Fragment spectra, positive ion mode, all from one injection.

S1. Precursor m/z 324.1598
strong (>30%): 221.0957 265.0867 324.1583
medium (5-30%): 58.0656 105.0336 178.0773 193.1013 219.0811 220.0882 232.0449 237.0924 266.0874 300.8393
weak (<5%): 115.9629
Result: Composition C20H22NO3+; not identified further. Observed at 2.0 min.
Peaks:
  m/z 58.0656 C3H8N+
  m/z 105.0336 C7H5O+
  m/z 178.0773 C14H10+•
  m/z 193.1013 C15H13+
  m/z 219.0811 C16H11O+
  m/z 220.0882 C16H12O+•
  m/z 221.0957 C16H13O+
  m/z 265.0867 C17H13O3+
  m/z 324.1583 C20H22NO3+ (precursor)

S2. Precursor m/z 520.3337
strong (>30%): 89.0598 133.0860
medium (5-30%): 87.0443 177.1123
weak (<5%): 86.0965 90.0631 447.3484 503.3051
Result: C22H46O12, seen as [M+NH4]+. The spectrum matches undecaethylene glycol, OCCOCCOCCOCCOCCOCCOCCOCCOCCOCCOCCO (MSI level 2). Observed at 2.0 min.
Peaks:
  m/z 87.0443 C4H7O2+
  m/z 89.0598 C4H9O2+ (piece *CCOCCO)
  m/z 133.0860 C6H13O3+ (piece *CCOCCOCCO)
  m/z 177.1123 C8H17O4+ (piece *CCOCCOCCOCCO)
  m/z 503.3051 C22H47O12+

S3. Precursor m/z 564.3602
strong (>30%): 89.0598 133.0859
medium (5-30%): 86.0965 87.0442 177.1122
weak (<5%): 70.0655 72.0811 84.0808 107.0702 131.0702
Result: Composition C24H54NO13+; not identified further. Class: Organooxygen compounds. Observed at 2.0 min.
Peaks:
  m/z 87.0442 C4H7O2+
  m/z 89.0598 C4H9O2+
  m/z 131.0702 C6H11O3+
  m/z 133.0859 C6H13O3+
  m/z 177.1122 C8H17O4+

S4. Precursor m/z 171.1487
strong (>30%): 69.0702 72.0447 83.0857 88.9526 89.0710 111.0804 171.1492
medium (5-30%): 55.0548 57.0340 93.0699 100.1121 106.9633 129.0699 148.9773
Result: Composition C9H19N2O+; not identified further. Observed at 2.1 min.
Structure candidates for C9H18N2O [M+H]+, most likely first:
  0.25 3-Cyclohexyl-1,1-dimethylurea, CN(C)C(=O)NC1CCCCC1
  0.75 other
Peaks:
  m/z 55.0548 C4H7+
  m/z 57.0340 C3H5O+
  m/z 69.0702 C5H9+
  m/z 72.0447 C3H6NO+
  m/z 83.0857 C6H11+
  m/z 89.0710 C3H9N2O+
  m/z 93.0699 C7H9+
  m/z 100.1121 C6H14N+
  m/z 111.0804 C7H11O+
  m/z 171.1492 C9H19N2O+ (precursor)

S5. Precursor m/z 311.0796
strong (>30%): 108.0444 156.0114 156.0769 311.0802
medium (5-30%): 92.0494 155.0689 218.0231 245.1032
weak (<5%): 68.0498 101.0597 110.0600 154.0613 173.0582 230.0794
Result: [M+H]+ of Sulfadimethoxine (C12H14N4O4S); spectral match. c1cc(S(=O)(=O)Nc2cc(OC)nc(OC)n2)ccc1N Could also be Sulfadoxine (COc1ncnc(NS(=O)(=O)c2ccc(N)cc2)c1OC). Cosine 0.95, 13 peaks. Observed at 2.1 min.
Peaks:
  m/z 92.0494 C6H6N+
  m/z 108.0444 C6H6NO+
  m/z 110.0600 C6H8NO+
  m/z 154.0613 C6H8N3O2+
  m/z 156.0114 C6H6NO2S+
  m/z 156.0769 C6H10N3O2+
  m/z 218.0231 C6H8N3O4S+
  m/z 245.1032 C12H13N4O2+
  m/z 311.0802 C12H15N4O4S+ (precursor)

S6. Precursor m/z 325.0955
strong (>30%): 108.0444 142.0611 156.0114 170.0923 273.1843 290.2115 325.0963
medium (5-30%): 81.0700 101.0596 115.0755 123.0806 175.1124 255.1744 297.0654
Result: Likely formula C13H16N4O4S ([M+H]+, ion C13H17N4O4S+). Class: Benzene and substituted derivatives. Observed at 2.2 min.
Peaks:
  m/z 81.0700 C6H9+
  m/z 101.0596 C5H9O2+
  m/z 108.0444 C6H6NO+
  m/z 115.0755 C6H11O2+
  m/z 123.0806 C8H11O+
  m/z 142.0611 C5H8N3O2+
  m/z 156.0114 C6H6NO2S+
  m/z 170.0923 C7H12N3O2+
  m/z 297.0654 C11H13N4O4S+
  m/z 325.0963 C13H17N4O4S+ (precursor)

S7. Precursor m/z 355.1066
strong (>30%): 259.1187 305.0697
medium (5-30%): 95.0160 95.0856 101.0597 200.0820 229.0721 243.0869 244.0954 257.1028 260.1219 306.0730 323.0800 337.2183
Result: Likely formula C14H18N4O5S ([M+H]+, ion C14H19N4O5S+). Observed at 2.2 min.
Peaks:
  m/z 95.0160 C2H7O2S+
  m/z 95.0856 C7H11+
  m/z 101.0597 C5H9O2+
  m/z 200.0820 C11H10N3O+
  m/z 229.0721 C11H9N4O2+
  m/z 243.0869 C12H11N4O2+
  m/z 244.0954 C12H12N4O2+•
  m/z 257.1028 C13H13N4O2+
  m/z 259.1187 C13H15N4O2+
  m/z 305.0697 C13H13N4O3S+
  m/z 323.0800 C13H15N4O4S+

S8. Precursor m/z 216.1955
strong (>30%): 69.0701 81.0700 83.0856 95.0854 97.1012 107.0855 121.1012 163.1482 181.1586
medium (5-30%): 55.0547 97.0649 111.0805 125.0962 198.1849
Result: Composition C12H26NO2+; not identified further. Class: Fatty Acyls. Observed at 2.2 min.
Peaks:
  m/z 55.0547 C4H7+
  m/z 69.0701 C5H9+
  m/z 81.0700 C6H9+
  m/z 83.0856 C6H11+
  m/z 95.0854 C7H11+
  m/z 97.0649 C6H9O+
  m/z 97.1012 C7H13+
  m/z 107.0855 C8H11+
  m/z 111.0805 C7H11O+
  m/z 121.1012 C9H13+
  m/z 163.1482 C12H19+
  m/z 181.1586 C12H21O+
  m/z 198.1849 C12H24NO+

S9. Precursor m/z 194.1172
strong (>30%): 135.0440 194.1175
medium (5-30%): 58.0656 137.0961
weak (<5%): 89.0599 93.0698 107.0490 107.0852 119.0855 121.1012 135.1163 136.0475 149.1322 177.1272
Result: Composition C11H16NO2+; not identified further. Observed at 2.2 min.
Structure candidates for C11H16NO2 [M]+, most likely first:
  0.30 (4-carboxyphenyl)methyl-trimethylazanium, C[N+](C)(C)Cc1ccc(C(=O)O)cc1
  0.70 other
Peaks:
  m/z 58.0656 C3H8N+
  m/z 107.0490 C7H7O+
  m/z 119.0855 C9H11+
  m/z 121.1012 C9H13+
  m/z 135.0440 C8H7O2+
  m/z 135.1163 C10H15+
  m/z 137.0961 C9H13O+
  m/z 194.1175 C11H16NO2+ (precursor)

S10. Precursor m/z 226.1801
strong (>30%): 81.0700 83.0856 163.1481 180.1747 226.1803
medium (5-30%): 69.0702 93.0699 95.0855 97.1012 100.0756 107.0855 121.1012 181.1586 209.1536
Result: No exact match. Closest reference: FA 13:1;O2 ([M+H-H2O]+ 227.1642), shifted by -0.9840 (+HN -O). That gives C13H24NO2+. Most simply O replaced by NH (such as acid to amide), position undetermined. The link is tentative. Observed at 2.2 min.
Peaks:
  m/z 69.0702 C5H9+
  m/z 81.0700 C6H9+
  m/z 83.0856 C6H11+
  m/z 93.0699 C7H9+
  m/z 95.0855 C7H11+
  m/z 97.1012 C7H13+
  m/z 100.0756 C5H10NO+
  m/z 107.0855 C8H11+
  m/z 121.1012 C9H13+
  m/z 163.1481 C12H19+
  m/z 180.1747 C12H22N+
  m/z 181.1586 C12H21O+
  m/z 226.1803 C13H24NO2+ (precursor)

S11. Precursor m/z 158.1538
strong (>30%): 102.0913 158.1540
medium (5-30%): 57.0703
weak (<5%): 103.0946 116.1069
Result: Likely formula C9H19NO ([M+H]+, ion C9H20NO+). Observed at 2.2 min.
Peaks:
  m/z 57.0703 C4H9+
  m/z 102.0913 C5H12NO+
  m/z 158.1540 C9H20NO+ (precursor)

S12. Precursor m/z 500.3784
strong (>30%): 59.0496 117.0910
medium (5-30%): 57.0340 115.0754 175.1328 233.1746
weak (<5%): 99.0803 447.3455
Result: PPG (8), CC(O)COC(C)COC(C)COC(C)COC(C)COC(C)COC(C)COC(C)CO or a close isomer (C24H50O9, [M+NH4]+). Class: Organooxygen compounds. Observed at 2.3 min.
Structure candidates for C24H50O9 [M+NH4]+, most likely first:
  0.36 PPG (8), CC(O)COC(C)COC(C)COC(C)COC(C)COC(C)COC(C)COC(C)CO
  0.06 CC(O)COC(C)COC(C)COC(C)COCC(C)OCC(C)OCC(C)OCC(C)O
  0.58 other
Peaks:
  m/z 57.0340 C3H5O+
  m/z 59.0496 C3H7O+
  m/z 115.0754 C6H11O2+
  m/z 117.0910 C6H13O2+
  m/z 175.1328 C9H19O3+
  m/z 233.1746 C12H25O4+

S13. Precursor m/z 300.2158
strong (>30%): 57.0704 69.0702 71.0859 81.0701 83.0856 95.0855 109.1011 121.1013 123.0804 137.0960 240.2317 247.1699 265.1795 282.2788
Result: Composition C16H30NO4+; not identified further. Observed at 2.3 min.
Peaks:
  m/z 57.0704 C4H9+
  m/z 69.0702 C5H9+
  m/z 71.0859 C5H11+
  m/z 81.0701 C6H9+
  m/z 83.0856 C6H11+
  m/z 95.0855 C7H11+
  m/z 109.1011 C8H13+
  m/z 121.1013 C9H13+
  m/z 123.0804 C8H11O+
  m/z 137.0960 C9H13O+
  m/z 247.1699 C16H23O2+
  m/z 265.1795 C16H25O3+

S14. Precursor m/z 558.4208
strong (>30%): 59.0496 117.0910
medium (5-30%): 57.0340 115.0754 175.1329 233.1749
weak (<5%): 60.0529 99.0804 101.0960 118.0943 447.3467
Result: PPG (9), CC(O)COC(C)COC(C)COC(C)COC(C)COC(C)COC(C)COC(C)COC(C)CO or a close isomer (C27H56O10, [M+NH4]+). Class: Organooxygen compounds. Observed at 2.3 min.
Structure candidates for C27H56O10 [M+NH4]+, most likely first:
  0.49 PPG (9), CC(O)COC(C)COC(C)COC(C)COC(C)COC(C)COC(C)COC(C)COC(C)CO
  0.51 other
Peaks:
  m/z 57.0340 C3H5O+
  m/z 59.0496 C3H7O+
  m/z 115.0754 C6H11O2+
  m/z 117.0910 C6H13O2+
  m/z 175.1329 C9H19O3+
  m/z 233.1749 C12H25O4+

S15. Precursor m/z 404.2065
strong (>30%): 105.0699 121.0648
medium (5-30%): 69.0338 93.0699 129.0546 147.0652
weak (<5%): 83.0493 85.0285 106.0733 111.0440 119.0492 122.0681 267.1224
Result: Likely formula C22H26O6 ([M+NH4]+, ion C22H30NO6+). Observed at 2.4 min.
Structure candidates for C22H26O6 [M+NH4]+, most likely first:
  0.47 Cc1ccc(C2OC3COC(c4ccc(C)cc4)OC3C(C(O)CO)O2)cc1
  0.09 Cc1ccc(C2OCC(C(O)C(O)C3COC(c4ccc(C)cc4)O3)O2)cc1
  0.04 Cc1ccccc1C1OC2COC(c3ccccc3C)OC2C(C(O)CO)O1
  0.03 Cc1ccc(C2OCC(C3OC(c4ccc(C)cc4)OC3C(O)CO)O2)cc1
  0.37 other
Peaks:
  m/z 69.0338 C4H5O+
  m/z 93.0699 C7H9+
  m/z 105.0699 C8H9+
  m/z 121.0648 C8H9O+
  m/z 129.0546 C6H9O3+
  m/z 147.0652 C6H11O4+

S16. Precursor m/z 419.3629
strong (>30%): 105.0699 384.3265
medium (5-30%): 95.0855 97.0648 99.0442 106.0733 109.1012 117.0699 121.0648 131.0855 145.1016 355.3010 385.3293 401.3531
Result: Likely formula C26H46N2O2 ([M+H]+, ion C26H47N2O2+). Observed at 2.4 min.
Peaks:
  m/z 95.0855 C7H11+
  m/z 97.0648 C6H9O+
  m/z 99.0442 C5H7O2+
  m/z 105.0699 C8H9+
  m/z 109.1012 C8H13+
  m/z 117.0699 C9H9+
  m/z 121.0648 C8H9O+
  m/z 131.0855 C10H11+
  m/z 145.1016 C11H13+
  m/z 355.3010 C25H39O+
  m/z 384.3265 C26H42NO+
  m/z 401.3531 C26H45N2O+

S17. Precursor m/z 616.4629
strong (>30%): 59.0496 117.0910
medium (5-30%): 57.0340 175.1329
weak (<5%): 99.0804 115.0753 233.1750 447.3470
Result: PPG (10), CC(O)COC(C)COC(C)COC(C)COC(C)COC(C)COC(C)COC(C)COC(C)COC(C)CO or a close isomer (C30H62O11, [M+NH4]+). Observed at 2.4 min.
Structure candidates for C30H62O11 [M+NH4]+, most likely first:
  0.41 PPG (10), CC(O)COC(C)COC(C)COC(C)COC(C)COC(C)COC(C)COC(C)COC(C)COC(C)CO
  0.06 CC(O)COC(C)COC(C)COC(C)COC(C)COCC(C)OCC(C)OCC(C)OCC(C)OCC(C)O
  0.53 other
Peaks:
  m/z 57.0340 C3H5O+
  m/z 59.0496 C3H7O+
  m/z 115.0753 C6H11O2+
  m/z 117.0910 C6H13O2+
  m/z 175.1329 C9H19O3+
  m/z 233.1750 C12H25O4+

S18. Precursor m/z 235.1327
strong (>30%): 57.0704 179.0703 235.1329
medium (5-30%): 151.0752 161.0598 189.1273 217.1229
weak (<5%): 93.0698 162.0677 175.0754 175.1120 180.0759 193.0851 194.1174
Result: Composition C14H19O3+; not identified further. Observed at 2.4 min.
Peaks:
  m/z 57.0704 C4H9+
  m/z 93.0698 C7H9+
  m/z 151.0752 C9H11O2+
  m/z 161.0598 C10H9O2+
  m/z 175.0754 C11H11O2+
  m/z 175.1120 C12H15O+
  m/z 179.0703 C10H11O3+
  m/z 189.1273 C13H17O+
  m/z 193.0851 C11H13O3+
  m/z 217.1229 C14H17O2+
  m/z 235.1329 C14H19O3+ (precursor)

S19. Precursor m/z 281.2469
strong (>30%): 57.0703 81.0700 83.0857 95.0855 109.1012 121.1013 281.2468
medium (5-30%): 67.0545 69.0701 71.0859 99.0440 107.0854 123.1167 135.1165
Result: Composition C18H33O2+; not identified further. Observed at 2.4 min.
Peaks:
  m/z 57.0703 C4H9+
  m/z 67.0545 C5H7+
  m/z 69.0701 C5H9+
  m/z 71.0859 C5H11+
  m/z 81.0700 C6H9+
  m/z 83.0857 C6H11+
  m/z 95.0855 C7H11+
  m/z 99.0440 C5H7O2+
  m/z 107.0854 C8H11+
  m/z 109.1012 C8H13+
  m/z 121.1013 C9H13+
  m/z 123.1167 C9H15+
  m/z 135.1165 C10H15+
  m/z 281.2468 C18H33O2+ (precursor)

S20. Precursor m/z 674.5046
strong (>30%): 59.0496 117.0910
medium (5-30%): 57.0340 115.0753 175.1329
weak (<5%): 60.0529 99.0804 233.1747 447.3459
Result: PPG (11), CC(O)COC(C)COC(C)COC(C)COC(C)COC(C)COC(C)COC(C)COC(C)COC(C)COC(C)CO or a close isomer (C33H68O12, [M+NH4]+). Class: Organooxygen compounds. Observed at 2.4 min.
Structure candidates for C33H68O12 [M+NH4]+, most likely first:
  0.47 PPG (11), CC(O)COC(C)COC(C)COC(C)COC(C)COC(C)COC(C)COC(C)COC(C)COC(C)COC(C)CO
  0.53 other
Peaks:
  m/z 57.0340 C3H5O+
  m/z 59.0496 C3H7O+
  m/z 115.0753 C6H11O2+
  m/z 117.0910 C6H13O2+
  m/z 175.1329 C9H19O3+
  m/z 233.1747 C12H25O4+
